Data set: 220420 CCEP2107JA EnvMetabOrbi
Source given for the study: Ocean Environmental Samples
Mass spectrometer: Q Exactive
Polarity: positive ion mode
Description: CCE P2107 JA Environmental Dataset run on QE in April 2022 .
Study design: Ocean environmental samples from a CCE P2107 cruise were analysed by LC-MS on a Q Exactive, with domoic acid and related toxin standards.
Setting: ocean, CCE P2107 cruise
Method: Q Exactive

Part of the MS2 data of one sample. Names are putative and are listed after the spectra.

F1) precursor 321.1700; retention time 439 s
DOMINANT: m/z 83.0493 [C5H7O+] 107.0856 [C8H11+] 125.0962 [C8H13O+ loss of C10H12O4] 139.0754 [C8H11O2+ loss of C10H14O3] 141.0910 [C8H13O2+ loss of C10H12O3] 303.1592 [C18H23O4+ loss of H2O] 321.1694 [C18H25O5+ precursor]
MAJOR: m/z 93.0700 [C7H9+] 95.0492 [C6H7O+] 95.0856 [C7H11+] 109.0648 [C7H9O+] 111.0806 [C7H11O+] 119.0856 [C9H11+] 145.1013 [C11H13+ loss of C7H12O5] 157.0861 [C8H13O3+ loss of C10H12O2] 157.1012 [C12H13+ loss of C6H12O5] 215.1433 [C15H19O+ loss of C3H6O4] 243.1386 [C16H19O2+ loss of C2H6O3] 257.1537 [C17H21O2+ loss of CH2O2 + H2O] 261.1483 [C16H21O3+ loss of C2H4O2] 275.1641 [C17H23O3+ loss of CH2O2] 285.1485 [C18H21O3+ loss of 2 H2O]
F2) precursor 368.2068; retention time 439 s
DOMINANT: m/z 333.1699 [C19H25O5+ loss of H2O + NH3] 351.1804 [C19H27O6+ loss of NH3]
MAJOR: m/z 101.0599 [C5H9O2+] 107.0858 [C8H11+] 155.1069 [C9H15O2+] 231.1382 [C15H19O2+ loss of C4H11NO4] 245.1540 [C16H21O2+ loss of C3H9NO4] 259.1332 [C16H19O3+ loss of C3H11NO3] 259.1694 [C17H23O2+ loss of C2H7NO4] 269.1540 [C18H21O2+ loss of CH9NO4] 273.1488 [C17H21O3+ loss of C2H9NO3] 287.1644 [C18H23O3+ loss of CH7NO3] 291.1595 [C17H23O4+ loss of C2H7NO2] 301.1436 [C18H21O4+ loss of CH9NO2] 305.1383 [C17H21O5+ loss of C2H9NO] 305.1749 [C18H25O4+ loss of CH5NO2] 315.1590 [C19H23O4+ loss of 2 H2O + NH3] 315.1962 319.1543 [C18H23O5+ loss of CH7NO] 333.1333 351.1429
MINOR: m/z 255.1383 [C17H19O2+ loss of C2H11NO4]
F3) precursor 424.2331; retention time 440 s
DOMINANT: m/z 371.1856 [C22H27O5+ loss of 2 H2O + NH3] 389.1966 [C22H29O6+ loss of H2O + NH3]
MAJOR: m/z 95.0856 [C7H11+] 107.0857 [C8H11+] 121.1015 [C9H13+] 149.0961 [C10H13O+] 191.1067 [C12H15O2+] 209.1174 [C12H17O3+] 297.1852 [C20H25O2+ loss of C2H9NO5] 311.1645 [C20H23O3+ loss of C2H11NO4] 325.1801 [C21H25O3+ loss of CH9NO4] 329.1751 [C20H25O4+ loss of C2H9NO3] 343.1490 343.1936 353.1751 [C22H25O4+ loss of H9NO3] 361.1674 361.2004 [C21H29O5+ loss of CH5NO2] 375.1396 375.1860 389.1575 407.1606 407.2160
F4) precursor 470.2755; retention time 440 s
DOMINANT: m/z 149.0961 [C10H13O+] 151.0757 [C9H11O2+] 167.0706 [C9H11O3+] 167.1071 [C10H15O2+] 191.1068 [C12H15O2+] 207.1016 [C12H15O3+] 209.1175 [C12H17O3+] 223.1315 403.1754 421.1886
MAJOR: m/z 93.0700 [C7H9+] 99.0441 [C5H7O2+] 107.0855 [C8H11+] 109.0651 [C7H9O+] 109.1010 [C8H13+] 119.0857 [C9H11+] 131.0858 [C10H11+] 135.0806 [C9H11O+] 179.1068 [C11H15O2+] 375.1801 [C21H27O6+ loss of C3H13NO2] 389.1985 435.1972
F5) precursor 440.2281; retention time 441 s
DOMINANT: m/z 359.1856 [C21H27O5+ loss of CH7NO3] 405.1907 [C22H29O7+ loss of H2O + NH3]
MAJOR: m/z 99.0440 [C5H7O2+] 107.0856 [C8H11+] 109.0650 [C7H9O+] 119.0858 [C9H11+] 123.0806 [C8H11O+] 131.0856 [C10H11+] 145.1013 [C11H13+] 149.0962 [C10H13O+] 161.0961 [C11H13O+] 165.0905 [C10H13O2+] 167.0706 [C9H11O3+] 327.1593 [C20H23O4+ loss of C2H11NO4] 331.1541 [C19H23O5+ loss of C3H11NO3] 341.1753 [C21H25O4+ loss of CH9NO4] 345.1700 [C20H25O5+ loss of C2H9NO3] 373.1649 [C21H25O6+ loss of CH9NO2] 377.1990 387.1773 391.1787 423.2068
F6) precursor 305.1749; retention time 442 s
DOMINANT: m/z 173.0962 [C12H13O+ loss of C6H12O3] 287.1640 [C18H23O3+ loss of H2O] 305.1735 [C18H25O4+ precursor]
MAJOR: m/z 107.0856 [C8H11+ loss of C10H14O4] 109.0649 [C7H9O+ loss of C11H16O3] 121.0649 [C8H9O+ loss of C10H16O3] 121.1013 [C9H13+ loss of C9H12O4] 145.1012 [C11H13+ loss of C7H12O4] 151.0755 [C9H11O2+ loss of C9H14O2] 159.1171 [C12H15+ loss of C6H10O4] 161.0962 [C11H13O+ loss of C7H12O3] 201.1276 [C14H17O+ loss of C4H8O3] 205.1227 [C13H17O2+ loss of C5H8O2] 227.1431 [C16H19O+ loss of C2H6O3] 229.1225 [C15H17O2+ loss of C3H8O2] 245.1538 [C16H21O2+ loss of C2H4O2] 247.1331 [C15H19O3+ loss of C3H6O] 259.1693 [C17H23O2+ loss of CH2O2] 269.1537 [C18H21O2+ loss of 2 H2O] 273.0875
MINOR: m/z 143.0856 [C11H11+ loss of C7H14O4] 219.1382 [C14H19O2+ loss of C4H6O2]
F7) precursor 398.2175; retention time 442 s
DOMINANT: m/z 303.1594 [C18H23O4+ loss of C2H9NO3] 317.1750 [C19H25O4+ loss of CH7NO3] 345.1695 [C20H25O5+ loss of 2 H2O + NH3] 363.1803 [C20H27O6+ loss of H2O + NH3] 381.1915 [C20H29O7+ loss of NH3]
MAJOR: m/z 93.0700 [C7H9+] 95.0856 [C7H11+] 109.0649 [C7H9O+] 133.1012 [C10H13+] 155.1069 [C9H15O2+] 243.1378 257.1536 [C17H21O2+ loss of C3H11NO5] 285.1483 [C18H21O3+ loss of C2H11NO4] 299.1642 [C19H23O3+ loss of CH9NO4] 321.1699 [C18H25O5+ loss of C2H7NO2] 331.1540 [C19H23O5+ loss of CH9NO2] 335.1486 [C18H23O6+ loss of C2H9NO] 335.1853 [C19H27O5+ loss of CH5NO2] 349.1276 349.1649 [C19H25O6+ loss of CH7NO] 363.1429 381.1522
F8) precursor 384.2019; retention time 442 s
DOMINANT: m/z 321.1696 [C18H25O5+ loss of CH5NO2] 331.1907 335.1490 [C18H23O6+ loss of CH7NO] 349.1644 [C19H25O6+ loss of H2O + NH3] 349.2015 367.1749 [C19H27O7+ loss of NH3]
MAJOR: m/z 83.0493 [C5H7O+] 107.0856 [C8H11+] 109.0650 [C7H9O+] 155.1067 [C9H15O2+] 163.0755 [C10H11O2+] 171.1168 [C13H15+] 173.1329 [C13H17+] 243.1380 [C16H19O2+ loss of C3H11NO5] 257.1543 [C17H21O2+ loss of C2H9NO5] 271.1333 [C17H19O3+ loss of C2H11NO4] 289.1436 [C17H21O4+ loss of C2H9NO3] 303.1589 [C18H23O4+ loss of CH7NO3] 303.1954 307.1540 [C17H23O5+ loss of C2H7NO2] 317.1384 [C18H21O5+ loss of CH9NO2] 331.1536 [C19H23O5+ loss of 2 H2O + NH3]
F9) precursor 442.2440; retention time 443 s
DOMINANT: m/z 149.0963 [C10H13O+] 167.1068 [C10H15O2+] 209.1174 [C12H17O3+] 223.1331 [C13H19O3+] 241.1435 [C13H21O4+]
MAJOR: m/z 131.0856 [C10H11+] 145.1013 [C11H13+] 163.1119 [C11H15O+] 191.1068 [C12H15O2+] 227.1278 [C12H19O4+]
MINOR: m/z 93.0700 [C7H9+] 107.0856 [C8H11+] 119.0856 [C9H11+] 121.0649 [C8H9O+] 121.1012 [C9H13+] 135.0805 [C9H11O+] 147.1169 [C11H15+] 167.0704 [C9H11O3+] 181.1224 [C11H17O2+] 205.1225 [C13H17O2+]
TRACE: m/z 105.0699 389.1984
F10) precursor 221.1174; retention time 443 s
DOMINANT: m/z 119.0856 [C9H11+ loss of C4H6O3] 133.1013 [C10H13+ loss of C3H4O3] 147.0805 [C10H11O+ loss of C3H6O2] 161.0962 [C11H13O+ loss of C2H4O2] 221.1174 [C13H17O3+ precursor]
MAJOR: m/z 91.0543 [C7H7+ loss of C6H10O3] 105.0700 [C8H9+ loss of C5H8O3] 143.0856 [C11H11+ loss of C2H6O3] 189.0911 [C12H13O2+ loss of CH4O]
MINOR: m/z 107.0492 [C7H7O+ loss of C6H10O2] 119.0493 [C8H7O+ loss of C5H10O2] 128.0622 129.0699 [C10H9+ loss of C3H8O3] 133.0650 [C9H9O+ loss of C4H8O2] 171.0804 [C12H11O+ loss of CH6O2] 175.1119 [C12H15O+ loss of CH2O2] 179.0707 [C10H11O3+ loss of C3H6] 179.1068 [C11H15O2+ loss of C2H2O] 193.1224 [C12H17O2+ loss of CO] 203.1067 [C13H15O2+ loss of H2O]
TRACE: m/z 117.0698 137.0599
F11) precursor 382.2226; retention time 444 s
DOMINANT: m/z 329.1746 [C20H25O4+ loss of 2 H2O + NH3] 347.1855 [C20H27O5+ loss of H2O + NH3] 365.1965 [C20H29O6+ loss of NH3]
MAJOR: m/z 155.1068 [C9H15O2+] 171.1169 [C13H15+] 273.1488 [C17H21O3+ loss of C3H11NO3] 273.1831 283.1694 [C19H23O2+ loss of CH9NO4] 287.1281 [C17H19O4+ loss of C3H13NO2] 287.1641 [C18H23O3+ loss of C2H9NO3] 301.1429 [C18H21O4+ loss of C2H11NO2] 301.1797 [C19H25O3+ loss of CH7NO3] 305.1389 [C17H21O5+ loss of C3H11NO] 305.1750 [C18H25O4+ loss of C2H7NO2] 311.1640 [C20H23O3+ loss of H9NO3] 315.1588 [C19H23O4+ loss of CH9NO2] 319.1540 [C18H23O5+ loss of C2H9NO] 319.1908 [C19H27O4+ loss of CH5NO2] 333.1335 347.1484 365.1582
MINOR: m/z 333.1700 [C19H25O5+ loss of CH7NO]
F12) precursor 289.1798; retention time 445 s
DOMINANT: m/z 149.0963 [C10H13O+ loss of C8H12O2]
MAJOR: m/z 135.0806 [C9H11O+ loss of C9H14O2] 231.1382 [C15H19O2+ loss of C3H6O] 289.1805 [C18H25O3+ precursor]
MINOR: m/z 83.0493 [C5H7O+] 85.0650 [C5H9O+] 121.1013 [C9H13+ loss of C9H12O3] 161.0963 [C11H13O+ loss of C7H12O2] 173.0963 [C12H13O+ loss of C6H12O2] 177.0912 [C11H13O2+ loss of C7H12O] 185.1325 [C14H17+ loss of C4H8O3] 189.1276 [C13H17O+ loss of C5H8O2] 213.1275 [C15H17O+ loss of C3H8O2] 222.1212 229.1584 [C16H21O+ loss of C2H4O2] 271.0978 271.1698 [C18H23O2+ loss of H2O]
TRACE: m/z 109.0649 137.0961 145.1013 187.1121 229.1219
F13) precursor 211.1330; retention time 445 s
DOMINANT: m/z 133.1013 [C10H13+ loss of C2H6O3] 151.1119 [C10H15O+ (piece *C1CCC(=O)C1CC=CCC)]
MAJOR: m/z 93.0700 [C7H9+ loss of C5H10O3] 107.0856 [C8H11+ loss of C4H8O3] 121.1012 [C9H13+ loss of C3H6O3] 137.0598 [C8H9O2+ loss of C4H10O] 147.1169 [C11H15+ loss of CH2O2 + H2O] 155.0704 [C8H11O3+ (piece *CC1C(=O)CCC1CC(=O)O)] 193.1226 [C12H17O2+ loss of H2O] 193.1587 211.1328 [C12H19O3+ precursor]
MINOR: m/z 81.0701 [C6H9+ loss of C6H10O3] 91.0543 [C7H7+ loss of C5H12O3] 105.0700 [C8H9+ loss of C4H10O3] 109.0649 [C7H9O+ loss of C5H10O2] 119.0856 [C9H11+ loss of C3H8O3] 121.0649 123.1169 [C9H15+ loss of C3H4O3] 137.0961 151.0757 [C9H11O2+ loss of C3H8O] 175.1117 [C12H15O+ loss of 2 H2O] 179.1067
F14) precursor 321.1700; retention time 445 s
DOMINANT: m/z 303.1592 [C18H23O4+ loss of H2O] 321.1694 [C18H25O5+ precursor]
MAJOR: m/z 83.0493 [C5H7O+] 107.0857 [C8H11+] 109.0651 [C7H9O+] 111.0805 [C7H11O+] 119.0856 [C9H11+] 131.0854 [C10H11+ loss of C8H14O5] 145.1013 [C11H13+ loss of C7H12O5] 149.0962 [C10H13O+ loss of C8H12O4] 159.1171 [C12H15+ loss of C6H10O5] 173.0966 [C12H13O+ loss of C6H12O4] 175.1115 [C12H15O+ loss of C6H10O4] 201.1272 [C14H17O+ loss of C4H8O4] 215.1433 [C15H19O+ loss of C3H6O4] 229.1226 [C15H17O2+ loss of C3H8O3] 243.1381 [C16H19O2+ loss of C2H6O3] 257.1535 [C17H21O2+ loss of CH2O2 + H2O] 261.1487 [C16H21O3+ loss of C2H4O2] 275.1643 [C17H23O3+ loss of CH2O2] 285.1487 [C18H21O3+ loss of 2 H2O] 303.1956
F15) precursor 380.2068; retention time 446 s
DOMINANT: m/z 317.1746 [C19H25O4+ loss of CH5NO2] 345.1696 [C20H25O5+ loss of H2O + NH3] 363.1802 [C20H27O6+ loss of NH3]
MAJOR: m/z 257.1538 [C17H21O2+ loss of C3H9NO4] 271.1694 [C18H23O2+ loss of C2H7NO4] 285.1488 [C18H21O3+ loss of C2H9NO3] 299.1641 [C19H23O3+ loss of CH7NO3] 303.1588 [C18H23O4+ loss of C2H7NO2] 327.1590 [C20H23O4+ loss of 2 H2O + NH3] 331.1540 [C19H23O5+ loss of CH7NO] 345.2060 363.1422 380.2110 [C20H30NO6+ precursor]
MINOR: m/z 107.0856 [C8H11+] 155.1069 [C9H15O2+] 239.1435 [C17H19O+ loss of C3H11NO5] 243.1377 [C16H19O2+ loss of C4H11NO4] 253.1602 281.1542 [C19H21O2+ loss of CH9NO4] 286.2163 317.1382 [C18H21O5+ loss of C2H9NO] 327.1956
F16) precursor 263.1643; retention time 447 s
DOMINANT: m/z 263.1643 [C16H23O3+ precursor]
MINOR: m/z 105.0699 [C8H9+ loss of C8H14O3] 119.0856 [C9H11+ loss of C7H12O3] 133.1013 [C10H13+ loss of C6H10O3] 135.0805 [C9H11O+ loss of C7H12O2] 147.0805 [C10H11O+ loss of C6H12O2] 157.1012 [C12H13+ loss of C4H10O3] 159.1169 [C12H15+ loss of C4H8O3] 161.0962 [C11H13O+ loss of C5H10O2] 185.1326 [C14H17+ loss of C2H6O3] 189.0908 [C12H13O2+ loss of C4H10O] 203.1432 [C14H19O+ loss of C2H4O2] 207.1015 [C12H15O3+ loss of C4H8] 245.1538 [C16H21O2+ loss of H2O]
TRACE: m/z 81.0701 [C6H9+ loss of C10H14O3] 107.0855 [C8H11+ loss of C8H12O3] 143.0856 [C11H11+ loss of C5H12O3] 163.0756 [C10H11O2+ loss of C6H12O] 203.1068 [C13H15O2+ loss of C3H8O] 217.1222 [C14H17O2+ loss of C2H6O] 227.1431 [C16H19O+ loss of 2 H2O] 245.1172
F17) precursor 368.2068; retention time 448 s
DOMINANT: m/z 333.1694 [C19H25O5+ loss of H2O + NH3] 351.1804 [C19H27O6+ loss of NH3]
MAJOR: m/z 245.1536 [C16H21O2+ loss of C3H9NO4] 259.1695 [C17H23O2+ loss of C2H7NO4] 273.1485 [C17H21O3+ loss of C2H9NO3] 287.1641 [C18H23O3+ loss of CH7NO3] 291.1589 [C17H23O4+ loss of C2H7NO2] 305.1746 [C18H25O4+ loss of CH5NO2] 315.1588 [C19H23O4+ loss of 2 H2O + NH3] 319.1542 [C18H23O5+ loss of CH7NO] 333.2062 351.1433 368.2065 [C19H30NO6+ precursor]
MINOR: m/z 107.0855 [C8H11+] 145.1013 [C11H13+] 227.1429 [C16H19O+ loss of C3H11NO5] 255.1383 [C17H19O2+ loss of C2H11NO4] 263.1642 [C16H23O3+ loss of C3H7NO3] 269.1536 [C18H21O2+ loss of CH9NO4] 301.1437 [C18H21O4+ loss of CH9NO2] 309.1693 [C17H25O5+ loss of C2H5NO] 315.1956
F18) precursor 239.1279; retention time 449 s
DOMINANT: m/z 163.0755 [C10H11O2+ loss of C3H8O2] 165.0911 [C10H13O2+ loss of C3H6O2]
MAJOR: m/z 105.0336 [C7H5O+ loss of C6H14O3] 207.1017 [C12H15O3+ loss of CH4O] 239.1278 [C13H19O4+ precursor]
MINOR: m/z 109.0284 [C6H5O2+ loss of C7H14O2] 127.0390 [C6H7O3+ loss of C7H12O] 179.1066 [C11H15O2+ loss of C2H4O2] 221.1171 [C13H17O3+ loss of H2O]
TRACE: m/z 119.0856 123.0439 123.0804 133.1012 147.0805 151.0753 161.0962 197.1172
F19) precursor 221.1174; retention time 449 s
DOMINANT: m/z 161.0963 [C11H13O+ loss of C2H4O2] 221.1172 [C13H17O3+ precursor]
MAJOR: m/z 105.0700 [C8H9+ loss of C5H8O3] 119.0856 [C9H11+ loss of C4H6O3] 129.0700 [C10H9+ loss of C3H8O3] 133.1013 [C10H13+ loss of C3H4O3] 143.0857 [C11H11+ loss of C2H6O3] 147.0806 [C10H11O+ loss of C3H6O2] 175.1118 [C12H15O+ loss of CH2O2] 179.1068 [C11H15O2+ loss of C2H2O] 189.0912 [C12H13O2+ loss of CH4O] 203.1066 [C13H15O2+ loss of H2O]
MINOR: m/z 91.0543 [C7H7+ loss of C6H10O3] 133.0651 [C9H9O+ loss of C4H8O2] 145.1013 [C11H13+ loss of C2H4O3] 147.1168 [C11H15+ loss of C2H2O3] 149.0599 161.0604 161.1324 163.1119 193.1225 [C12H17O2+ loss of CO] 203.1434
F20) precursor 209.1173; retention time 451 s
DOMINANT: m/z 131.0857 [C10H11+ loss of C2H6O3] 149.0963 [C10H13O+ loss of C2H4O2]
MAJOR: m/z 93.0700 [C7H9+ loss of C5H8O3] 107.0856 [C8H11+ loss of C4H6O3] 121.0649 [C8H9O+ loss of C4H8O2] 121.1013 [C9H13+ loss of C3H4O3] 135.0805 [C9H11O+ loss of C3H6O2] 145.1013 [C11H13+ loss of CH2O2 + H2O] 163.1118 [C11H15O+ loss of CH2O2] 191.1066 [C12H15O2+ loss of H2O] 209.1169 [C12H17O3+ precursor]
MINOR: m/z 79.0545 [C6H7+ loss of C6H10O3] 91.0543 [C7H7+ loss of C5H10O3] 105.0701 [C8H9+ loss of C4H8O3] 109.0650 [C7H9O+ loss of C5H8O2] 119.0857 [C9H11+ loss of C3H6O3] 135.1167 [C10H15+ loss of C2H2O3] 149.0601 [C9H9O2+ loss of C3H8O] 149.1322 153.0550 [C8H9O3+ loss of C4H8] 177.0912 [C11H13O2+ loss of CH4O] 191.1431
F21) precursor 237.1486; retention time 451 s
DOMINANT: m/z 237.1486 [C14H21O3+ precursor]
MAJOR: m/z 123.0805 [C8H11O+ loss of C6H10O2] 177.1276 [C12H17O+ loss of C2H4O2] 219.1381 [C14H19O2+ loss of H2O]
MINOR: m/z 93.0700 [C7H9+ loss of C7H12O3] 107.0856 [C8H11+ loss of C6H10O3] 121.0648 [C8H9O+ loss of C6H12O2] 121.1014 [C9H13+ loss of C5H8O3] 125.0962 [C8H13O+ loss of C6H8O2] 131.0857 [C10H11+ loss of C4H10O3] 133.1013 [C10H13+ loss of C4H8O3] 135.0806 [C9H11O+ loss of C5H10O2] 135.1169 [C10H15+ loss of C4H6O3] 145.1014 [C11H13+ loss of C3H8O3] 149.0966 [C10H13O+ loss of C4H8O2] 159.1169 [C12H15+ loss of C2H6O3] 163.0755 [C10H11O2+ loss of C4H10O] 163.1119 [C11H15O+ loss of C3H6O2] 177.0908 [C11H13O2+ loss of C3H8O] 191.1068 191.1432 [C13H19O+ loss of CH2O2] 205.1224
F22) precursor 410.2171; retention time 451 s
DOMINANT: m/z 329.1747 [C20H25O4+ loss of CH7NO3] 347.1853 [C20H27O5+ loss of CH5NO2] 357.1693 [C21H25O5+ loss of 2 H2O + NH3] 359.0289 361.1647 [C20H25O6+ loss of CH7NO] 375.1799 [C21H27O6+ loss of H2O + NH3] 393.1923 [C21H29O7+ loss of NH3]
MAJOR: m/z 93.0698 [C7H9+] 97.0649 [C6H9O+] 107.0856 [C8H11+] 131.0857 [C10H11+] 145.1011 [C11H13+] 149.0960 [C10H13O+] 163.1113 [C11H15O+] 269.1539 [C18H21O2+ loss of C3H11NO5] 297.1487 [C19H21O3+ loss of C2H11NO4] 311.1640 [C20H23O3+ loss of CH9NO4] 315.1590 [C19H23O4+ loss of C2H9NO3] 343.1541 [C20H23O5+ loss of CH9NO2] 357.2067 375.2184 393.1518
F23) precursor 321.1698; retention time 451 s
DOMINANT: m/z 303.1591 [C18H23O4+ loss of H2O] 321.1693 [C18H25O5+ precursor]
MAJOR: m/z 93.0700 [C7H9+] 95.0856 [C7H11+] 107.0856 [C8H11+] 109.0649 [C7H9O+] 119.0856 [C9H11+] 121.1012 [C9H13+] 131.0856 [C10H11+ loss of C8H14O5] 145.1012 [C11H13+ loss of C7H12O5] 149.0963 [C10H13O+ loss of C8H12O4] 151.0754 [C9H11O2+ loss of C9H14O3] 161.0962 [C11H13O+ loss of C7H12O4] 173.0965 [C12H13O+ loss of C6H12O4] 179.1066 [C11H15O2+ loss of C7H10O3] 187.1117 [C13H15O+ loss of C5H10O4] 201.0908 [C13H13O2+ loss of C5H12O3] 243.1380 [C16H19O2+ loss of C2H6O3] 257.1540 [C17H21O2+ loss of CH2O2 + H2O] 261.1486 [C16H21O3+ loss of C2H4O2] 275.1644 [C17H23O3+ loss of CH2O2] 285.1489 [C18H21O3+ loss of 2 H2O]
F24) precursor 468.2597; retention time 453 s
DOMINANT: m/z 205.0862 [C12H13O3+] 223.0966 [C12H15O4+] 433.2303
MAJOR: m/z 89.0599 [C4H9O2+] 93.0700 [C7H9+] 95.0493 [C6H7O+] 95.0857 [C7H11+] 99.0442 [C5H7O2+] 107.0856 [C8H11+] 109.0647 [C7H9O+] 121.0647 [C8H9O+] 131.0857 [C10H11+] 133.1014 [C10H13+] 135.0805 [C9H11O+] 149.0962 [C10H13O+] 151.1121 [C10H15O+] 159.0803 [C11H11O+] 163.0754 [C10H11O2+] 167.0706 [C9H11O3+] 179.0706 [C10H11O3+] 181.0864 [C10H13O3+] 415.2143
F25) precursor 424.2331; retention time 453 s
DOMINANT: m/z 371.1855 [C22H27O5+ loss of 2 H2O + NH3] 389.1965 [C22H29O6+ loss of H2O + NH3] 407.2143
MAJOR: m/z 95.0492 [C6H7O+] 99.0441 [C5H7O2+] 107.0856 [C8H11+] 109.0649 [C7H9O+] 119.0856 [C9H11+] 133.1012 [C10H13+] 145.1010 [C11H13+] 149.0965 [C10H13O+] 311.1645 [C20H23O3+ loss of C2H11NO4] 325.1802 [C21H25O3+ loss of CH9NO4] 329.1747 [C20H25O4+ loss of C2H9NO3] 343.1909 [C21H27O4+ loss of CH7NO3] 345.2073 [C21H29O4+ loss of CH5NO3] 361.1640 [C20H25O6+ loss of C2H9NO] 361.2016 [C21H29O5+ loss of CH5NO2] 375.1422 375.1839 389.1576 407.1671

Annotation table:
F1 (321.1700): The ion is C18H25O5+. Confidence 0.99.
F2 (368.2068): Ion C19H30NO6+, likely [M+NH4]+ of C19H26O6; structure open.
F3 (424.2331): Ion C22H34NO7+, likely [M+NH4]+ of C22H30O7; structure open. Confidence 0.96.
F4 (470.2755): Ion C24H40NO8+, likely [M+NH4]+ of C24H36O8; structure open.
F5 (440.2281): Ion C22H34NO8+, likely [M+NH4]+ of C22H30O8; structure open. Confidence 0.94.
F6 (305.1749): The ion is C18H25O4+.
F7 (398.2175): Ion C20H32NO7+, likely [M+NH4]+ of C20H28O7; structure open.
F8 (384.2019): Ion C19H30NO7+, likely [M+NH4]+ of C19H26O7; structure open. Confidence 0.94.
F9 (442.2440): Ion C22H36NO8+, likely [M+NH4]+ of C22H32O8; structure open. Confidence 0.99.
F10 (221.1174): The ion is C13H17O3+. Confidence 1.00.
F11 (382.2226): Ion C20H32NO6+, likely [M+NH4]+ of C20H28O6; structure open. Confidence 0.96.
F12 (289.1798): The ion is C18H25O3+.
F13 (211.1330): Neutral formula C12H18O3 ([M+H]+); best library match Jasmonic acid, SMILES CCC=CCC1C(=O)CCC1CC(=O)O. (Lipids and lipid-like molecules / Fatty Acyls)
F14 (321.1700): The ion is C18H25O5+.
F15 (380.2068): Ion C20H30NO6+, likely [M+NH4]+ of C20H26O6; structure open.
F16 (263.1643): The ion is C16H23O3+.
F17 (368.2068): Ion C19H30NO6+, likely [M+NH4]+ of C19H26O6; structure open. Confidence 0.96.
F18 (239.1279): Ion C13H19O4+, likely [M+H]+ of C13H18O4; structure open. Confidence 0.78.
F19 (221.1174): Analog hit: artemisinin | CC1CCC2C(C)C(=O)OC3OC4(C)CCC1C32OO4 | [M+H-2H2O]+ | delta -26.0157 | -C2H2. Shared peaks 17, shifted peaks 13. That gives C13H17O3+. Treat the relationship as a lead only.
F20 (209.1173): The ion is C12H17O3+.
F21 (237.1486): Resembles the [M+H-H2O]+ spectrum of Walleminone (C=C1CC(O)C(O)C(C)C(=O)CC2C1CC2(C)C, m/z 235.1693); the precursor differs by +O -CH2. (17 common, 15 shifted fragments) That gives C14H21O3+. The link is tentative.
F22 (410.2171): Ion C21H32NO7+, likely [M+NH4]+ of C21H28O7; structure open.
F23 (321.1698): The ion is C18H25O5+. Confidence 1.00.
F24 (468.2597): Ion C24H38NO8+, likely [M+NH4]+ of C24H34O8; structure open. Confidence 0.96.
F25 (424.2331): Ion C22H34NO7+, likely [M+NH4]+ of C22H30O7; structure open.
